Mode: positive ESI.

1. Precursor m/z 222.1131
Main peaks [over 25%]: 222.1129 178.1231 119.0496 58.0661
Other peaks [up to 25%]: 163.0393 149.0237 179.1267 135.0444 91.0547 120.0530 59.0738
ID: Ion formula C12H16NO3+; adduct and structure open. Retention time: 58 s.
Ranked candidates for C12H16NO3 [M]+: C[N+](C)(C)CC(=O)c1ccc(C(=O)O)cc1 (in silico): 9%; C[N+](C)(C)C(C(=O)O)C(=O)c1ccccc1 (in silico): 7%; not listed: 84%
Annotated peaks: 222.1129 = C12H16NO3+ (precursor); 178.1231 = C11H16NO+ (loss of CO2); 163.0393 = C9H7O3+ (loss of C3H9N); 149.0237 = C8H5O3+ (loss of C4H11N); 135.0444 = C8H7O2+ (loss of C4H9NO); 119.0496 = C8H7O+; 91.0547 = C7H7+; 58.0661 = C3H8N+

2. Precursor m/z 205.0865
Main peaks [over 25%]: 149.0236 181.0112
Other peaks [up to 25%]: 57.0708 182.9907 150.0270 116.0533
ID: Ion formula C12H13O3+; adduct and structure open. Retention time: 25 s.
Ranked candidates for C12H14O4 [M+H-H2O]+: Diethyl phthalate, CCOC(=O)c1ccccc1C(=O)OCC: 13%; Monobutyl phthalate, CCCCOC(=O)c1ccccc1C(=O)O: 11%; not listed: 76%
Annotated peaks: 149.0236 = C8H5O3+ (loss of C4H8); 57.0708 = C4H9+

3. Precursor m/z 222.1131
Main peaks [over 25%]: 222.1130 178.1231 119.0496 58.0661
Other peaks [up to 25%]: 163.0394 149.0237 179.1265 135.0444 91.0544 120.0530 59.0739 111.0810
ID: Ion formula C12H16NO3+; adduct and structure open. Retention time: 26 s.
Ranked candidates for C12H16NO3 [M]+: C[N+](C)(C)CC(=O)c1ccc(C(=O)O)cc1 (in silico): 9%; C[N+](C)(C)C(C(=O)O)C(=O)c1ccccc1 (in silico): 7%; not listed: 84%
Annotated peaks: 222.1130 = C12H16NO3+ (precursor); 178.1231 = C11H16NO+ (loss of CO2); 163.0394 = C9H7O3+ (loss of C3H9N); 149.0237 = C8H5O3+ (loss of C4H11N); 135.0444 = C8H7O2+ (loss of C4H9NO); 119.0496 = C8H7O+; 111.0810 = C7H11O+; 91.0544 = C7H7+; 58.0661 = C3H8N+

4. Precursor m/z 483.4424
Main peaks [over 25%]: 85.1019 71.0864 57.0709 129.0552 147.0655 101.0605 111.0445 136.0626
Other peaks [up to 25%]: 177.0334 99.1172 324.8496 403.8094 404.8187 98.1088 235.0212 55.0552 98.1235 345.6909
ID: Likely formula C30H58O4 ([M+H]+, ion C30H59O4+). Class: Fatty Acyls. Retention time: 76 s.
Ranked candidates for C30H58O4 [M+H]+: bis(10-methylundecyl) hexanedioate, CC(C)CCCCCCCCCOC(=O)CCCCC(=O)OCCCCCCCCCC(C)C: 24%; didodecyl hexanedioate, CCCCCCCCCCCCOC(=O)CCCCC(=O)OCCCCCCCCCCCC: 9%; bis(2-ethyldecyl) hexanedioate, CCCCCCCCC(CC)COC(=O)CCCCC(=O)OCC(CC)CCCCCCCC: 5%; bis(2-butyloctyl) hexanedioate, CCCCCCC(CCCC)COC(=O)CCCCC(=O)OCC(CCCC)CCCCCC: 4%; not listed: 58%
Annotated peaks: 147.0655 = C6H11O4+; 129.0552 = C6H9O3+; 111.0445 = C6H7O2+; 101.0605 = C5H9O2+; 99.1172 = C7H15+; 85.1019 = C6H13+; 71.0864 = C5H11+; 57.0709 = C4H9+; 55.0552 = C4H7+

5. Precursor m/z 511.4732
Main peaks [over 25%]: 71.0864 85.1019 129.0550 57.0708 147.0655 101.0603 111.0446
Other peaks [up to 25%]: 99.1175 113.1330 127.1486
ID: Ion formula C32H63O4+; adduct and structure open. Class: Fatty Acyls. Retention time: 3 s.
Annotated peaks: 147.0655 = C6H11O4+; 129.0550 = C6H9O3+; 127.1486 = C9H19+; 113.1330 = C8H17+; 111.0446 = C6H7O2+; 101.0603 = C5H9O2+; 99.1175 = C7H15+; 85.1019 = C6H13+; 71.0864 = C5H11+; 57.0708 = C4H9+

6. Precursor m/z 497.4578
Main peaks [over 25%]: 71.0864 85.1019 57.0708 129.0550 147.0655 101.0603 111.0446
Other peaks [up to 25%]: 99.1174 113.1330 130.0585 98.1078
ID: Formula only (level 4): C31H60O4, [M+H]+. Retention time: 27 s.
Annotated peaks: 147.0655 = C6H11O4+; 129.0550 = C6H9O3+; 113.1330 = C8H17+; 111.0446 = C6H7O2+; 101.0603 = C5H9O2+; 99.1174 = C7H15+; 85.1019 = C6H13+; 71.0864 = C5H11+; 57.0708 = C4H9+

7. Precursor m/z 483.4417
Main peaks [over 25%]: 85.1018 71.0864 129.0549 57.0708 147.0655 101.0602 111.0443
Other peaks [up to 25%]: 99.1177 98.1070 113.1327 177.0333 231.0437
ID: Ion formula C30H59O4+; adduct and structure open. Class: Fatty Acyls. Retention time: 18 s.
Annotated peaks: 147.0655 = C6H11O4+; 129.0549 = C6H9O3+; 113.1327 = C8H17+; 111.0443 = C6H7O2+; 101.0602 = C5H9O2+; 99.1177 = C7H15+; 85.1018 = C6H13+; 71.0864 = C5H11+; 57.0708 = C4H9+

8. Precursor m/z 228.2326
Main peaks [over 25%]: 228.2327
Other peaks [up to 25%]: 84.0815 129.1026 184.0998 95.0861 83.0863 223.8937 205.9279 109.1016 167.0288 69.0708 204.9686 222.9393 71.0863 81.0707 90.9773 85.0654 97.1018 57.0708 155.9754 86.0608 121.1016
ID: Ion formula C14H30NO+; adduct and structure open. Retention time: 30 s.
Annotated peaks: 228.2327 = C14H30NO+ (precursor); 121.1016 = C9H13+; 109.1016 = C8H13+; 97.1018 = C7H13+; 95.0861 = C7H11+; 85.0654 = C5H9O+; 83.0863 = C6H11+; 81.0707 = C6H9+; 71.0863 = C5H11+; 69.0708 = C5H9+; 57.0708 = C4H9+

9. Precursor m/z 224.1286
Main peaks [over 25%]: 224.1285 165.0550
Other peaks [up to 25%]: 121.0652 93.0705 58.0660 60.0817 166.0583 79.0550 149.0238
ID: Ion formula C12H18NO3+; adduct and structure open. Retention time: 66 s.
Ranked candidates for C12H18NO3 [M]+: tyrosine betaine, C[N+](C)(C)C(Cc1ccc(O)cc1)C(=O)O: 10%; C[N+](C)(C)CC(OC(=O)O)c1ccccc1 (in silico): 5%; not listed: 85%
Annotated peaks: 224.1285 = C12H18NO3+ (precursor); 165.0550 = C9H9O3+ (loss of C3H9N); 121.0652 = C8H9O+; 93.0705 = C7H9+; 79.0550 = C6H7+; 60.0817 = C3H10N+; 58.0660 = C3H8N+

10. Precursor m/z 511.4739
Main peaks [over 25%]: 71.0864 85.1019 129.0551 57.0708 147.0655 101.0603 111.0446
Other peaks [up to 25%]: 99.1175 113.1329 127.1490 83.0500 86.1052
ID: Ion formula C32H63O4+; adduct and structure open. Class: Fatty Acyls. Retention time: 80 s.
Annotated peaks: 147.0655 = C6H11O4+; 129.0551 = C6H9O3+; 127.1490 = C9H19+; 113.1329 = C8H17+; 111.0446 = C6H7O2+; 101.0603 = C5H9O2+; 99.1175 = C7H15+; 85.1019 = C6H13+; 83.0500 = C5H7O+; 71.0864 = C5H11+; 57.0708 = C4H9+

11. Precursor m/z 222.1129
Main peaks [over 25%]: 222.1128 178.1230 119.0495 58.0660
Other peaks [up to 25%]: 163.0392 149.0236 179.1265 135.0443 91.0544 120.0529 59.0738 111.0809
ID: Ion formula C12H16NO3+; adduct and structure open. Retention time: 4 s.
Ranked candidates for C12H16NO3 [M]+: C[N+](C)(C)CC(=O)c1ccc(C(=O)O)cc1 (in silico): 9%; C[N+](C)(C)C(C(=O)O)C(=O)c1ccccc1 (in silico): 7%; not listed: 84%
Annotated peaks: 222.1128 = C12H16NO3+ (precursor); 178.1230 = C11H16NO+ (loss of CO2); 163.0392 = C9H7O3+ (loss of C3H9N); 149.0236 = C8H5O3+ (loss of C4H11N); 135.0443 = C8H7O2+ (loss of C4H9NO); 119.0495 = C8H7O+; 111.0809 = C7H11O+; 91.0544 = C7H7+; 58.0660 = C3H8N+

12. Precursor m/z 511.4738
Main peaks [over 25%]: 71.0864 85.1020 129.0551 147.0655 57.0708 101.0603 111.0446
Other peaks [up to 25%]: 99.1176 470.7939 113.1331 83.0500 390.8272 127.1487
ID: Ion formula C32H63O4+; adduct and structure open. Class: Fatty Acyls. Retention time: 68 s.
Annotated peaks: 147.0655 = C6H11O4+; 129.0551 = C6H9O3+; 127.1487 = C9H19+; 113.1331 = C8H17+; 111.0446 = C6H7O2+; 101.0603 = C5H9O2+; 99.1176 = C7H15+; 85.1020 = C6H13+; 83.0500 = C5H7O+; 71.0864 = C5H11+; 57.0708 = C4H9+

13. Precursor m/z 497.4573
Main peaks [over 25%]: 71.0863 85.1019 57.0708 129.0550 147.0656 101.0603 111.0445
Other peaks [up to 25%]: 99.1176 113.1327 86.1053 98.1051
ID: C31H61O4+ fits the precursor and fragments; [M+H]+ of C31H60O4. Structure not assigned. Retention time: 16 s.
Annotated peaks: 147.0656 = C6H11O4+; 129.0550 = C6H9O3+; 113.1327 = C8H17+; 111.0445 = C6H7O2+; 101.0603 = C5H9O2+; 99.1176 = C7H15+; 85.1019 = C6H13+; 71.0863 = C5H11+; 57.0708 = C4H9+

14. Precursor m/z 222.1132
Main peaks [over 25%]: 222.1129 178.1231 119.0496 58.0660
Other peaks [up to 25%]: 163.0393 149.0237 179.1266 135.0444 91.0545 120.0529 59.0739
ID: Ion formula C12H16NO3+; adduct and structure open. Retention time: 81 s.
Ranked candidates for C12H16NO3 [M]+: C[N+](C)(C)CC(=O)c1ccc(C(=O)O)cc1 (in silico): 9%; C[N+](C)(C)C(C(=O)O)C(=O)c1ccccc1 (in silico): 7%; not listed: 84%
Annotated peaks: 222.1129 = C12H16NO3+ (precursor); 178.1231 = C11H16NO+ (loss of CO2); 163.0393 = C9H7O3+ (loss of C3H9N); 149.0237 = C8H5O3+ (loss of C4H11N); 135.0444 = C8H7O2+ (loss of C4H9NO); 119.0496 = C8H7O+; 91.0545 = C7H7+; 58.0660 = C3H8N+

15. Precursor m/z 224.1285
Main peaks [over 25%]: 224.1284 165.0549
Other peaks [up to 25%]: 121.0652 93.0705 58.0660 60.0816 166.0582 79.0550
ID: Ion formula C12H18NO3+; adduct and structure open. Retention time: 54 s.
Ranked candidates for C12H18NO3 [M]+: tyrosine betaine, C[N+](C)(C)C(Cc1ccc(O)cc1)C(=O)O: 10%; C[N+](C)(C)CC(OC(=O)O)c1ccccc1 (in silico): 5%; not listed: 85%
Annotated peaks: 224.1284 = C12H18NO3+ (precursor); 165.0549 = C9H9O3+ (loss of C3H9N); 121.0652 = C8H9O+; 93.0705 = C7H9+; 79.0550 = C6H7+; 60.0816 = C3H10N+; 58.0660 = C3H8N+

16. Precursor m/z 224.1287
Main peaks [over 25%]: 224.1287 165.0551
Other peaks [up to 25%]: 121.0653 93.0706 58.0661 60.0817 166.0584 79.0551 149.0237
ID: Ion formula C12H18NO3+; adduct and structure open. Retention time: 77 s.
Annotated peaks: 224.1287 = C12H18NO3+ (precursor); 165.0551 = C9H9O3+ (loss of C3H9N); 121.0653 = C8H9O+; 93.0706 = C7H9+; 79.0551 = C6H7+; 60.0817 = C3H10N+; 58.0661 = C3H8N+

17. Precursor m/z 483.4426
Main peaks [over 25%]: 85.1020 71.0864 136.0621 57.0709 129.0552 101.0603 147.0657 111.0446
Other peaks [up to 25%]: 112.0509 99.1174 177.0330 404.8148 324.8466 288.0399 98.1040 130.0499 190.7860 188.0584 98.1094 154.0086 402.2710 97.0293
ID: Likely formula C30H58O4 ([M+H]+, ion C30H59O4+). Class: Fatty Acyls. Retention time: 87 s.
Ranked candidates for C30H58O4 [M+H]+: bis(10-methylundecyl) hexanedioate, CC(C)CCCCCCCCCOC(=O)CCCCC(=O)OCCCCCCCCCC(C)C: 24%; didodecyl hexanedioate, CCCCCCCCCCCCOC(=O)CCCCC(=O)OCCCCCCCCCCCC: 9%; bis(2-ethyldecyl) hexanedioate, CCCCCCCCC(CC)COC(=O)CCCCC(=O)OCC(CC)CCCCCCCC: 5%; bis(2-butyloctyl) hexanedioate, CCCCCCC(CCCC)COC(=O)CCCCC(=O)OCC(CCCC)CCCCCC: 4%; not listed: 58%
Annotated peaks: 147.0657 = C6H11O4+; 129.0552 = C6H9O3+; 111.0446 = C6H7O2+; 101.0603 = C5H9O2+; 99.1174 = C7H15+; 97.0293 = C5H5O2+; 85.1020 = C6H13+; 71.0864 = C5H11+; 57.0709 = C4H9+

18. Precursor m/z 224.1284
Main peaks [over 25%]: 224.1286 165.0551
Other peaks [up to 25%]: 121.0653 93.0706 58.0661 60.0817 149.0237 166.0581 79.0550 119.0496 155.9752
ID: Ion formula C12H18NO3+; adduct and structure open. Retention time: 24 s.
Annotated peaks: 224.1286 = C12H18NO3+ (precursor); 165.0551 = C9H9O3+ (loss of C3H9N); 121.0653 = C8H9O+; 119.0496 = C8H7O+; 93.0706 = C7H9+; 79.0550 = C6H7+; 60.0817 = C3H10N+; 58.0661 = C3H8N+

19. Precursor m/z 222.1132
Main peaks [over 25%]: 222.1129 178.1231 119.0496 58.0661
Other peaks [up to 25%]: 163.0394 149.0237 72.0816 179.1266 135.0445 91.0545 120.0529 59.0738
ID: Ion formula C12H16NO3+; adduct and structure open. Retention time: 70 s.
Ranked candidates for C12H16NO3 [M]+: C[N+](C)(C)CC(=O)c1ccc(C(=O)O)cc1 (in silico): 9%; C[N+](C)(C)C(C(=O)O)C(=O)c1ccccc1 (in silico): 7%; not listed: 84%
Annotated peaks: 222.1129 = C12H16NO3+ (precursor); 178.1231 = C11H16NO+ (loss of CO2); 163.0394 = C9H7O3+ (loss of C3H9N); 149.0237 = C8H5O3+ (loss of C4H11N); 135.0445 = C8H7O2+ (loss of C4H9NO); 119.0496 = C8H7O+; 91.0545 = C7H7+; 72.0816 = C4H10N+; 58.0661 = C3H8N+

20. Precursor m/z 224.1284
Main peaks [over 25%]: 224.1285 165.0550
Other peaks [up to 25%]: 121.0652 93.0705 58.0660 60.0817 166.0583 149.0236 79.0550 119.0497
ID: Ion formula C12H18NO3+; adduct and structure open. Retention time: 3 s.
Annotated peaks: 224.1285 = C12H18NO3+ (precursor); 165.0550 = C9H9O3+ (loss of C3H9N); 121.0652 = C8H9O+; 119.0497 = C8H7O+; 93.0705 = C7H9+; 79.0550 = C6H7+; 60.0817 = C3H10N+; 58.0660 = C3H8N+

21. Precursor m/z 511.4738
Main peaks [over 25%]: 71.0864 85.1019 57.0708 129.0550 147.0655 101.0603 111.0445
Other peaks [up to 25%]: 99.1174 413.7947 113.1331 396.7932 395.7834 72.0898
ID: Ion formula C32H63O4+; adduct and structure open. Class: Fatty Acyls. Retention time: 57 s.
Annotated peaks: 147.0655 = C6H11O4+; 129.0550 = C6H9O3+; 113.1331 = C8H17+; 111.0445 = C6H7O2+; 101.0603 = C5H9O2+; 99.1174 = C7H15+; 85.1019 = C6H13+; 71.0864 = C5H11+; 57.0708 = C4H9+

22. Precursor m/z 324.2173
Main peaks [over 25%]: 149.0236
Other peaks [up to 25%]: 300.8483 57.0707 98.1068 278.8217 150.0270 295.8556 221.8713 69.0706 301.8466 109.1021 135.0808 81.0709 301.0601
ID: Likely formula C18H26O4 ([M+NH4]+, ion C18H30NO4+). Class: Benzene and substituted derivatives. Retention time: 15 s.
Ranked candidates for C18H26O4 [M+NH4]+: Decyl hydrogen phthalate, CCCCCCCCCCOC(=O)c1ccccc1C(=O)O: 6%; Dipentyl phthalate, CCCCCOC(=O)c1ccccc1C(=O)OCCCCC: 5%; Monoisodecyl phthalate, CC(C)CCCCCCCOC(=O)c1ccccc1C(=O)O: 3%; not listed: 86%
Annotated peaks: 149.0236 = C8H5O3+; 135.0808 = C9H11O+; 109.1021 = C8H13+; 81.0709 = C6H9+; 69.0706 = C5H9+; 57.0707 = C4H9+

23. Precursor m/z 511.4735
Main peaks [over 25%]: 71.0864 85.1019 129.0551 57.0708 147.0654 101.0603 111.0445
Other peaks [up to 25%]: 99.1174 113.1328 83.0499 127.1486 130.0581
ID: Ion formula C32H63O4+; adduct and structure open. Class: Fatty Acyls. Retention time: 26 s.
Annotated peaks: 147.0654 = C6H11O4+; 129.0551 = C6H9O3+; 127.1486 = C9H19+; 113.1328 = C8H17+; 111.0445 = C6H7O2+; 101.0603 = C5H9O2+; 99.1174 = C7H15+; 85.1019 = C6H13+; 83.0499 = C5H7O+; 71.0864 = C5H11+; 57.0708 = C4H9+

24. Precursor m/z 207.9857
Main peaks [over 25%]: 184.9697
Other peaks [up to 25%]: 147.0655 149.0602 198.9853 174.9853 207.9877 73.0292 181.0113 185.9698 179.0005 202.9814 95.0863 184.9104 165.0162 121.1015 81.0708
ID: No annotation. Retention time: 22 s.

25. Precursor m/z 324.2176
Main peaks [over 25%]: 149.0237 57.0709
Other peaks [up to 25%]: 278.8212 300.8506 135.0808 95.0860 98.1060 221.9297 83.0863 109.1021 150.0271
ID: Likely formula C18H26O4 ([M+NH4]+, ion C18H30NO4+). Class: Benzene and substituted derivatives. Retention time: 25 s.
Ranked candidates for C18H26O4 [M+NH4]+: Decyl hydrogen phthalate, CCCCCCCCCCOC(=O)c1ccccc1C(=O)O: 6%; Dipentyl phthalate, CCCCCOC(=O)c1ccccc1C(=O)OCCCCC: 5%; Monoisodecyl phthalate, CC(C)CCCCCCCOC(=O)c1ccccc1C(=O)O: 3%; not listed: 86%
Annotated peaks: 149.0237 = C8H5O3+; 135.0808 = C9H11O+; 109.1021 = C8H13+; 95.0860 = C7H11+; 83.0863 = C6H11+; 57.0709 = C4H9+

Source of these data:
Sample origin: Mus musculus
Instrument: Q Exactive Plus
Sample: material: cells; strain: Neuro-2a; treatment: acetamiprid
Dataset: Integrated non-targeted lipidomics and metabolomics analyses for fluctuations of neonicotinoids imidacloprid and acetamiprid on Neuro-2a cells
